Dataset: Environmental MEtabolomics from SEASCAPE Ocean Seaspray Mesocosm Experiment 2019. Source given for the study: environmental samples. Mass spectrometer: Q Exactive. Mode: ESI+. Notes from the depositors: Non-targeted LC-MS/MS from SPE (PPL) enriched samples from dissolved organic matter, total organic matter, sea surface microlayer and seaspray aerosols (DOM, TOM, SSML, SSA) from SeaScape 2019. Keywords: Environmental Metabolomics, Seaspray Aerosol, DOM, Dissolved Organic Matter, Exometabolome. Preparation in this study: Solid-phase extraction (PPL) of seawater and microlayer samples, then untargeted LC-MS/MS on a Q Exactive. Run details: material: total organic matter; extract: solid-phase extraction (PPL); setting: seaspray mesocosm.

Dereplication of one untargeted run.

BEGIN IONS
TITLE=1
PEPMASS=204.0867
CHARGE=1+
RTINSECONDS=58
68.9536 6
74.0468 5
84.0443 39 C4H6NO+ (loss of C4H8O4)
85.0279 9 C4H5O2+ (loss of C4H9NO3)
97.0642 7 C6H9O+ (loss of C2H5NO4)
98.0599 6 C5H8NO+ (loss of C3H6O4)
126.0550 100 C6H8NO2+ (loss of C2H6O3)
126.0910 12 C7H12NO+ (loss of CH2O4)
127.0392 6 C6H7O3+ (loss of C2H7NO2)
130.0859 11 C6H12NO2+ (loss of C2H2O3)
138.0554 25 C7H8NO2+ (loss of CH6O3)
143.0868 6
144.0652 21 C6H10NO3+ (loss of C2H4O2)
148.0747 13
154.0859 14
160.0749 7
162.0907 12
176.0695 7
176.1066 18
END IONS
The ion is C8H14NO5+.

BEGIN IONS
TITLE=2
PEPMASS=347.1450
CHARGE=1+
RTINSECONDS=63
185.0919 1 C8H13N2O3+ (loss of C6H10O5)
186.1000 3
200.1157 2
211.1078 3 C10H15N2O3+ (loss of C4H8O5)
227.1029 2 C10H15N2O4+ (loss of C4H8O4)
228.1104 2 C10H16N2O4+•
229.1184 3 C10H17N2O4+ (loss of C4H6O4)
230.0897 2 C9H14N2O5+•
238.0943 1
244.1057 5 C10H16N2O5+•
244.1409 1
245.0897 1
255.0979 6 C11H15N2O5+ (loss of C3H8O3)
257.1140 3 C11H17N2O5+ (loss of C3H6O3)
269.1132 5 C12H17N2O5+ (loss of C2H6O3)
270.1208 6 C12H18N2O5+•
279.0977 3 C13H15N2O5+ (loss of CH8O3)
282.0853 2 C12H14N2O6+•
283.0932 1 C12H15N2O6+ (loss of C2H8O2)
288.1318 17 C12H20N2O6+•
296.1011 1
301.1063 1
301.1429 1
303.1189 9 C12H19N2O7+ (loss of C2H4O)
314.1111 10 C13H18N2O7+•
317.1347 4 C13H21N2O7+ (loss of CH2O)
332.1219 6 C13H20N2O8+•
347.1453 100 C14H23N2O8+ precursor
END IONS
Likely formula C14H22N2O8 ([M+H]+, ion C14H23N2O8+). Likely class: Carboxylic acids and derivatives.

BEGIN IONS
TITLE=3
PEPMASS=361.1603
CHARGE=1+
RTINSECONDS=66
134.0604 2 C8H8NO+
184.0843 2
192.0654 2 C10H10NO3+ (loss of C5H15NO5)
196.0972 2 C10H14NO3+ (loss of C5H11NO5)
201.0725 2 C4H13N2O7+ (loss of C11H12O)
223.1085 3 C11H15N2O3+ (loss of C4H10O5)
241.1193 3
244.1047 11 C10H16N2O5+•
245.0898 3 C10H15NO6+•
255.0994 3
257.1140 2 C11H17N2O5+ (loss of C4H8O3)
258.1216 4 C11H18N2O5+•
268.1061 3 C12H16N2O5+•
269.1128 19 C12H17N2O5+ (loss of C3H8O3)
286.1197 3
287.1273 3
293.1166 3
296.0999 7 C13H16N2O6+•
297.1077 5 C13H17N2O6+ (loss of C2H8O2)
302.1470 8 C13H22N2O6+•
315.1249 3
317.1339 27 C13H21N2O7+ (loss of C2H4O)
328.1262 16 C14H20N2O7+•
329.1403 2
331.1538 3
343.1644 2
346.1365 11 C14H22N2O8+•
361.1610 100 C15H25N2O8+ precursor
END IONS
Likely formula C15H24N2O8 ([M+H]+, ion C15H25N2O8+). Likely class: Carboxylic acids and derivatives.
Possible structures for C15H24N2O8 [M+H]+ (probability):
- COC1=C(NC(C(=O)O)C(C)O)CC(O)(CO)CC1=NC=C(O)CO (in silico) 6%
- COC1=C(NCC(C)=O)CC(O)(CO)C(O)C1=NC(C(=O)O)C(C)O 4%
- something else 90%

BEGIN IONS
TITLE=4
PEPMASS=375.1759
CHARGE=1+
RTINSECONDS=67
184.0842 4
213.0869 3 C9H13N2O4+ (loss of C7H14O4)
244.1054 14 C10H16N2O5+•
245.0895 5
256.1050 7 C11H16N2O5+•
257.1130 8 C11H17N2O5+ (loss of C5H10O3)
282.0970 2 C13H16NO6+ (loss of C3H11NO2)
282.1213 2
283.1285 6 C13H19N2O5+ (loss of C3H8O3)
284.1017 2
285.1082 3 C12H17N2O6+ (loss of C4H10O2)
300.1318 2
301.1397 3 C13H21N2O6+ (loss of C3H6O2)
307.1290 2 C15H19N2O5+ (loss of CH8O3)
310.1161 13 C14H18N2O6+•
311.1234 8 C14H19N2O6+ (loss of C2H8O2)
314.1234 2 C14H20NO7+ (loss of C2H7NO)
315.1214 6
316.1265 26 C13H20N2O7+•
317.1294 2
331.1501 46 C14H23N2O7+ (loss of C2H4O)
332.1535 5
342.1423 13 C15H22N2O7+•
360.1527 12 C15H24N2O8+•
375.1763 100 C16H27N2O8+ precursor
END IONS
Likely formula C16H26N2O8 ([M+H]+, ion C16H27N2O8+).

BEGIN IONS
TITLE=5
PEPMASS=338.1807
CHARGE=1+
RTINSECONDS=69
74.0599 24 C3H8NO+
87.0438 13 C4H7O2+
88.0753 16 C4H10NO+
98.0598 26 C5H8NO+
101.0595 10 C5H9O2+
102.0548 10 C4H8NO2+
112.0755 15 C6H10NO+
116.0704 17 C5H10NO2+
118.0863 33 C5H12NO2+
127.0385 9 C6H7O3+
128.0704 10 C6H10NO2+
130.0864 61 C6H12NO2+
142.0860 16 C7H12NO2+ (loss of C7H16O6)
144.1022 27 C7H14NO2+ (loss of C7H14O6)
146.0807 14 C6H12NO3+ (loss of C8H16O5)
160.0970 100 C7H14NO3+ (loss of C7H14O5)
172.0967 9 C8H14NO3+ (loss of C6H14O5)
204.1229 18 C9H18NO4+ (loss of C5H10O4)
232.0964 10
256.1180 11 C12H18NO5+ (loss of C2H10O3)
274.1068 12
274.1288 15 C12H20NO6+ (loss of C2H8O2)
278.1008 11
288.1448 18 C13H22NO6+ (loss of CH6O2)
292.1224 14
306.1545 82 C13H24NO7+ (loss of CH4O)
320.1117 24
320.1642 17
END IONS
Likely formula C14H27NO8 ([M+H]+, ion C14H28NO8+).

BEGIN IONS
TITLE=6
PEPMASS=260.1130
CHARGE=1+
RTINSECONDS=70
94.0648 3 C6H8N+ (loss of C5H10O6)
122.0602 5 C7H8NO+ (loss of C4H10O5)
124.0758 3 C7H10NO+ (loss of C4H8O5)
125.0596 4 C7H9O2+ (loss of C4H9NO4)
130.0861 3 C6H12NO2+ (loss of C5H6O4)
136.0756 8 C8H10NO+ (loss of C3H8O5)
150.0549 4 C8H8NO2+ (loss of C3H10O4)
152.0707 31 C8H10NO2+ (loss of C3H8O4)
154.0864 18 C8H12NO2+ (loss of C3H6O4)
160.0969 16 C7H14NO3+ (loss of C4H4O3)
164.0707 6 C9H10NO2+ (loss of C2H8O4)
168.0658 3 C8H10NO3+ (loss of C3H8O3)
180.0660 4 C9H10NO3+ (loss of C2H8O3)
182.0813 23 C9H12NO3+ (loss of C2H6O3)
184.0967 4 C9H14NO3+ (loss of C2H4O3)
186.0765 9 C8H12NO4+ (loss of C3H6O2)
196.0974 3 C10H14NO3+ (loss of CH2O2 + H2O)
200.0922 14 C9H14NO4+ (loss of C2H4O2)
210.0763 7 C10H12NO4+ (loss of CH6O2)
212.0923 10 C10H14NO4+ (loss of CH4O2)
214.0712 4 C9H12NO5+ (loss of C2H6O)
214.1075 58 C10H16NO4+ (loss of CH2O2)
224.0919 21 C11H14NO4+ (loss of 2 H2O)
242.1021 7 C11H16NO5+ (loss of H2O)
245.0898 5
260.1115 100 C11H18NO6+ precursor
END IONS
Likely formula C11H17NO6 ([M+H]+, ion C11H18NO6+). Likely class: Carboxylic acids and derivatives.

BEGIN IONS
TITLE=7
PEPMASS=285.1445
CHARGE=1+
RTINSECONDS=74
128.0714 1 C6H10NO2+ (loss of C7H11NO3)
195.1148 2
197.0921 27 C9H13N2O3+ (loss of C4H8O2)
211.1131 2
225.1270 3
226.1312 21 C11H18N2O3+•
237.1255 2
239.1068 3
239.1422 2
241.0822 23 C10H13N2O5+ (loss of C3H8)
249.1259 3
267.1068 2
267.1377 3
270.1209 28 C12H18N2O5+•
285.1450 100 C13H21N2O5+ precursor
END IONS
[M+H]+ of C13H20N2O5: Palythene, CC=CNC1=C(OC)C(=NCC(=O)O)CC(O)(CO)C1. Likely class: Carboxylic acids and derivatives.
Possible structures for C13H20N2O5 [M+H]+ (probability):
- Palythene, CC=CNC1=C(OC)C(=NCC(=O)O)CC(O)(CO)C1 97%
- something else 3%

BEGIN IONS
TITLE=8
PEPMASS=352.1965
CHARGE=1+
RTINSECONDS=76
74.0599 48 C3H8NO+
85.0281 6 C4H5O2+
87.0438 8 C4H7O2+
88.0758 35 C4H10NO+
98.0601 22 C5H8NO+
100.0755 10 C5H10NO+
102.0553 8 C4H8NO2+
112.0757 34 C6H10NO+
114.0914 10 C6H12NO+
118.0864 100 C5H12NO2+
130.0864 9 C6H12NO2+
132.1022 30 C6H14NO2+
134.0402 6
142.0865 16 C7H12NO2+
144.1019 10 C7H14NO2+
156.1020 12 C8H14NO2+ (loss of C7H16O6)
160.0969 61 C7H14NO3+ (loss of C8H16O5)
174.1127 90 C8H16NO3+ (loss of C7H14O5)
192.1232 8 C8H18NO4+ (loss of C7H12O4)
288.0878 6
288.1236 6
306.1012 12
316.1225 6
320.1174 9
320.1691 27
334.0943 12
334.1337 23
334.1700 8
END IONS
Likely formula C15H29NO8 ([M+H]+, ion C15H30NO8+).

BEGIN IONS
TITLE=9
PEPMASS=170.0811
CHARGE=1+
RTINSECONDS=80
82.0650 9 C5H8N+ (loss of C3H4O3)
83.0490 12 C5H7O+ (loss of C3H5NO2)
84.0443 5 C4H6NO+ (loss of C4H6O2)
96.0441 4 C5H6NO+ (loss of C3H6O2)
100.0755 9 C5H10NO+ (loss of C3H2O2)
110.0601 41 C6H8NO+ (loss of C2H4O2)
111.0440 35 C6H7O2+ (loss of C2H5NO)
124.0756 14 C7H10NO+ (loss of CH2O2)
126.0553 4 C6H8NO2+ (loss of C2H4O)
128.0706 100 C6H10NO2+ (loss of C2H2O)
128.9509 7
137.0945 6
138.0551 14 C7H8NO2+ (loss of CH4O)
138.0910 10
142.0862 6 C7H12NO2+ (loss of CO)
146.9621 4
152.0706 28 C8H10NO2+ (loss of H2O)
152.1075 6
155.0848 8
170.0816 97 C8H12NO3+ precursor
END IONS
The ion is C8H12NO3+.

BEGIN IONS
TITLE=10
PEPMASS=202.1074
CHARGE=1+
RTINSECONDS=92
75.0443 40 C3H7O2+ (loss of C6H9NO2)
83.0494 22 C5H7O+ (loss of C4H9NO3)
84.0443 62 C4H6NO+ (loss of C5H10O3)
86.0604 34 C4H8NO+ (loss of C5H8O3)
88.0586 17
98.0600 17 C5H8NO+ (loss of C4H8O3)
99.0440 53 C5H7O2+ (loss of C4H9NO2)
100.0762 24 C5H10NO+ (loss of C4H6O3)
110.0602 49 C6H8NO+ (loss of C3H8O3)
111.0448 29 C6H7O2+ (loss of C3H9NO2)
114.0558 12 C5H8NO2+ (loss of C4H8O2)
123.8621 11
124.0760 13 C7H10NO+ (loss of C2H6O3)
126.0381 30
126.0554 24 C6H8NO2+ (loss of C3H8O2)
128.0707 70 C6H10NO2+ (loss of C3H6O2)
128.1447 12
142.0866 69 C7H12NO2+ (loss of C2H4O2)
143.0711 25 C7H11O3+ (loss of C2H5NO)
152.0713 26 C8H10NO2+ (loss of CH6O2)
156.1390 14
160.0972 21 C7H14NO3+ (loss of C2H2O)
170.0818 26 C8H12NO3+ (loss of CH4O)
174.0555 21
174.0923 38
178.0735 23
184.0973 18 C9H14NO3+ (loss of H2O)
202.1085 100 C9H16NO4+ precursor
END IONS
The ion is C9H16NO4+.

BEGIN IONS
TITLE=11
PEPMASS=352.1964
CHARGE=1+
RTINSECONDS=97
74.0599 5 C3H8NO+
88.0754 14 C4H10NO+
98.0599 7 C5H8NO+
112.0756 6 C6H10NO+
114.0910 6 C6H12NO+
118.0865 7 C5H12NO2+
124.0755 5 C7H10NO+
132.1012 7 C6H14NO2+
142.0861 9 C7H12NO2+
144.1018 8 C7H14NO2+
160.0966 100 C7H14NO3+ (loss of C8H16O5)
174.1119 19 C8H16NO3+ (loss of C7H14O5)
186.1126 5 C9H16NO3+ (loss of C6H14O5)
192.1019 7 C11H14NO2+ (loss of C4H16O6)
274.1064 6
306.0982 12
306.1359 6
307.1291 6
316.1208 6
320.1712 15
334.0963 9
334.1346 12
END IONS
Likely formula C15H29NO8 ([M+H]+, ion C15H30NO8+). Likely class: Organooxygen compounds.

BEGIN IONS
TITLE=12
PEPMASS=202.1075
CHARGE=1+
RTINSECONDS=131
75.0437 36 C3H7O2+ (loss of C6H9NO2)
84.0443 48 C4H6NO+ (loss of C5H10O3)
85.0282 15 C4H5O2+ (loss of C5H11NO2)
85.0648 21 C5H9O+ (loss of C4H7NO3)
86.0602 22 C4H8NO+ (loss of C5H8O3)
95.0602 15
99.0438 28 C5H7O2+ (loss of C4H9NO2)
110.0601 31 C6H8NO+ (loss of C3H8O3)
111.0440 21 C6H7O2+ (loss of C3H9NO2)
111.0550 40
126.0372 15
126.0548 24 C6H8NO2+ (loss of C3H8O2)
128.0706 100 C6H10NO2+ (loss of C3H6O2)
128.1433 19
129.9498 22
142.0492 25 C6H8NO3+ (loss of C3H8O)
142.0860 52 C7H12NO2+ (loss of C2H4O2)
143.0704 28 C7H11O3+ (loss of C2H5NO)
152.0708 16 C8H10NO2+ (loss of CH6O2)
160.0752 14
160.0969 21 C7H14NO3+ (loss of C2H2O)
170.0823 24
173.8354 15
174.0544 19
174.0901 65
174.1268 15
184.0971 31 C9H14NO3+ (loss of H2O)
202.1082 80 C9H16NO4+ precursor
END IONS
The ion is C9H16NO4+.

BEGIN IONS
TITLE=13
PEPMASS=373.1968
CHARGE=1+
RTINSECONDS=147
129.1020 2 C6H13N2O+
244.1049 5 C10H16N2O5+•
257.1146 2
258.1219 3
285.1445 44 C13H21N2O5+ (loss of C4H8O2)
298.1548 3
299.1595 6 C14H23N2O5+ (loss of C3H6O2)
327.1586 2
358.1738 29 C16H26N2O7+•
373.1978 100 C17H29N2O7+ precursor
END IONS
Likely formula C17H28N2O7 ([M+H]+, ion C17H29N2O7+). Likely class: Carboxylic acids and derivatives.

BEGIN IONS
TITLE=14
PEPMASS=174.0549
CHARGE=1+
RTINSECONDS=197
146.0599 100 C9H8NO+ (loss of CO)
174.0559 56 C10H8NO2+ precursor
END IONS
Likely formula C10H7NO2 ([M+H]+, ion C10H8NO2+).
Possible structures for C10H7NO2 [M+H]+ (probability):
- 2-quinolinecarboxylic acid, O=C(O)c1ccc2ccccc2n1 30%
- N-Phenylmaleimide, O=C1C=CC(=O)N1c1ccccc1 6%
- something else 64%

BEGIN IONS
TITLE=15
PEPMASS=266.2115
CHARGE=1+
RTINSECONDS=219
98.0963 3 C6H12N+ (loss of C10H16O2)
137.1197 2
152.1434 5 C10H18N+ (loss of C6H10O2)
154.1227 52 C9H16NO+ (loss of C7H12O)
180.1384 33 C11H18NO+ (loss of C5H10O)
198.1489 32 C11H20NO2+ (loss of C5H8)
206.0808 2
220.0965 3
220.1324 2
230.1901 3 C16H24N+ (loss of 2 H2O)
234.1133 4
248.0916 7
248.1275 8
248.2009 16 C16H26NO+ (loss of H2O)
266.2116 100 C16H28NO2+ precursor
END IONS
The ion is C16H28NO2+.

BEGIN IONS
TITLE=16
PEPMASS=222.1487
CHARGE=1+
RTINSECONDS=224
68.0493 3 C4H6N+ (loss of C9H14O2)
79.0541 2 C6H7+ (loss of C7H13NO2)
80.0491 2 C5H6N+ (loss of C8H14O2)
99.0436 3 C5H7O2+ (loss of C8H13N)
106.0650 4 C7H8N+ (loss of C6H12O2)
107.0855 2 C8H11+ (loss of C5H9NO2)
108.0806 12 C7H10N+ (loss of C6H10O2)
122.0962 8 C8H12N+ (loss of C5H8O2)
124.1118 3 C8H14N+ (loss of C5H6O2)
132.0807 2 C9H10N+ (loss of C4H10O2)
133.0648 3 C9H9O+ (loss of C4H11NO)
150.0913 36 C9H12NO+ (loss of C4H8O)
151.1117 2 C10H15O+ (loss of C3H5NO)
162.0902 2
176.0693 3
176.1065 3 C11H14NO+ (loss of C2H6O)
176.1429 3 C12H18N+ (loss of CH2O2)
179.1069 7 C11H15O2+ (loss of C2H5N)
190.0856 3
190.1223 2 C12H16NO+ (loss of CH4O)
194.0814 3
194.1185 2
194.1540 6 C12H20NO+ (loss of CO)
204.0651 3
204.1011 4
204.1381 10 C13H18NO+ (loss of H2O)
205.1226 3 C13H17O2+ (loss of NH3)
222.1491 100 C13H20NO2+ precursor
END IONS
The ion is C13H20NO2+.

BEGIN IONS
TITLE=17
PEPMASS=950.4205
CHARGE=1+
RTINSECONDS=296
116.0706 9 C5H10NO2+
126.0550 14 C6H8NO2+
128.0708 45 C6H10NO2+
138.0552 45 C7H8NO2+
144.0656 23 C6H10NO3+
145.0965 4 C6H13N2O2+
161.0914 6 C6H13N2O3+
168.0660 26 C8H10NO3+
173.0923 100 C7H13N2O3+
186.0761 22 C8H12NO4+
204.0866 9 C8H14NO5+
213.1235 15 C10H17N2O3+
239.1029 22
276.1555 29 C11H22N3O5+
301.1400 21
316.1504 40 C13H22N3O6+
441.5342 5
END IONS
Likely formula C39H63N7O20 ([M+H]+, ion C39H64N7O20+). Likely class: Carboxylic acids and derivatives.

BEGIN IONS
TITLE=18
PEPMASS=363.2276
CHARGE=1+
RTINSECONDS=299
95.0856 6 C7H11+
105.0699 25 C8H9+
109.1012 8 C8H13+
118.0500 14 C4H8NO3+
119.0856 13 C9H11+
145.1013 5 C11H13+
169.1010 4 C13H13+ (loss of C7H18N2O4)
201.1640 4 C15H21+ (loss of C5H10N2O4)
211.1488 5 C16H19+ (loss of C4H12N2O4)
229.1590 11 C16H21O+ (loss of C4H10N2O3)
245.1536 6 C16H21O2+ (loss of C4H10N2O2)
246.1855 6 C16H24NO+ (loss of C4H7NO3)
319.2021 85 C18H27N2O3+ (loss of C2H4O)
345.2178 11 C20H29N2O3+ (loss of H2O)
363.2264 100 C20H31N2O4+ precursor
END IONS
Tentative composition C20H31N2O4+.

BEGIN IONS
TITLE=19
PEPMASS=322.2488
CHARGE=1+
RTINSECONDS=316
96.0806 7 C6H10N+
113.1073 11 C6H13N2+
114.0913 21 C6H12NO+
209.1650 100 C12H21N2O+ (loss of C6H11NO)
210.1684 10
226.1916 14 C12H24N3O+ (loss of C6H8O)
322.2491 68 C18H32N3O2+ precursor
END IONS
Tentative composition C18H32N3O2+.

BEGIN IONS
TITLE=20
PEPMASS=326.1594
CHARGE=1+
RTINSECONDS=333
80.0493 13 C5H6N+
95.0851 18 C7H11+
133.1017 11 C10H13+ (loss of C6H11NO6)
161.0959 18 C11H13O+ (loss of C5H11NO5)
166.0860 21 C9H12NO2+ (loss of C7H12O4)
175.1120 19 C12H15O+ (loss of C4H9NO5)
202.1224 50 C13H16NO+ (loss of C3H8O5)
203.1068 26 C13H15O2+ (loss of C3H9NO4)
206.1176 12 C12H16NO2+ (loss of C4H8O4)
212.0917 23 C10H14NO4+ (loss of C6H10O2)
220.0974 15 C12H14NO3+ (loss of C4H10O3)
220.1336 20 C13H18NO2+ (loss of C3H6O4)
230.1173 24 C14H16NO2+ (loss of C2H8O4)
234.1124 12 C13H16NO3+ (loss of C3H8O3)
248.0916 16 C13H14NO4+ (loss of C3H10O2)
248.1276 28 C14H18NO3+ (loss of C2H6O3)
262.1064 18 C14H16NO4+ (loss of C2H8O2)
262.1432 43 C15H20NO3+ (loss of CH2O2 + H2O)
266.1041 11
266.1401 13
276.0861 14
276.1228 15 C15H18NO4+ (loss of CH6O2)
280.1217 16
280.1542 100 C15H22NO4+ (loss of CH2O2)
294.1345 14
308.1154 23
308.1520 30
326.1607 32 C16H24NO6+ precursor
END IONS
Likely formula C16H23NO6 ([M+H]+, ion C16H24NO6+). Likely class: Carboxylic acids and derivatives.
Possible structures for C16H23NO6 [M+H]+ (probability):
- COC(=O)CC1C(C(C)=CC=CC(C)C(=O)O)CNC1C(=O)O (in silico) 9%
- CC(=CC=CC(C)(C)C(=O)O)C1CNC(C(=O)O)C1CC(=O)O 6%
- COC(=O)C(C)C=CC=C(C)C1CNC(C(=O)O)C1CC(=O)O (in silico) 3%
- something else 82%

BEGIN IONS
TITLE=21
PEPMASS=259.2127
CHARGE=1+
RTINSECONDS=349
60.0555 16
84.0441 6 C4H6NO+ (loss of C8H21N3O)
86.0963 34 C5H12N+ (loss of C7H15N3O2)
114.0662 64 C4H8N3O+ (loss of C8H19NO)
114.1277 15 C7H16N+ (loss of C5H11N3O2)
146.1176 16 C7H16NO2+ (loss of C5H11N3)
168.1385 100 C10H18NO+ (loss of C2H9N3O)
185.0959 5
199.0735 4
199.1116 5
200.1647 22 C11H22NO2+ (loss of CH5N3)
210.1603 47 C11H20N3O+ (loss of CH7NO)
213.0905 6
213.1265 5
231.1024 4
231.1153 5
242.1868 6 C12H24N3O2+ (loss of NH3)
259.2143 19 C12H27N4O2+ precursor
END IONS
Likely formula C12H26N4O2 ([M+H]+, ion C12H27N4O2+). Likely class: Carboxylic acids and derivatives.

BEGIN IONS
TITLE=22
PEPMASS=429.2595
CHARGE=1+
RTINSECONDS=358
105.0701 8 C8H9+
107.0858 8 C8H11+
121.0647 9 C8H9O+
124.0756 18 C7H10NO+
136.1122 12 C9H14N+
142.0868 9 C7H12NO2+
144.0660 7 C6H10NO3+
147.1171 30 C11H15+
148.0757 31 C9H10NO+
149.0596 11 C9H9O2+
149.1322 10 C11H17+
164.1435 12 C11H18N+
165.1267 11 C11H17O+
166.0862 59 C9H12NO2+
175.1120 14 C12H15O+
183.1127 8 C9H15N2O2+
184.0969 21 C9H14NO3+
192.1379 21 C12H18NO+
193.1228 9 C12H17O2+
202.1077 26 C9H16NO4+
209.1642 8 C12H21N2O+
210.1489 14 C12H20NO2+
357.2184 14
364.2133 12
375.2280 40 C21H31N2O4+ (loss of 3 H2O)
382.2221 11 C20H32NO6+ (loss of CH5NO)
393.2385 100 C21H33N2O5+ (loss of 2 H2O)
411.2487 78 C21H35N2O6+ (loss of H2O)
END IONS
Likely formula C21H36N2O7 ([M+H]+, ion C21H37N2O7+).
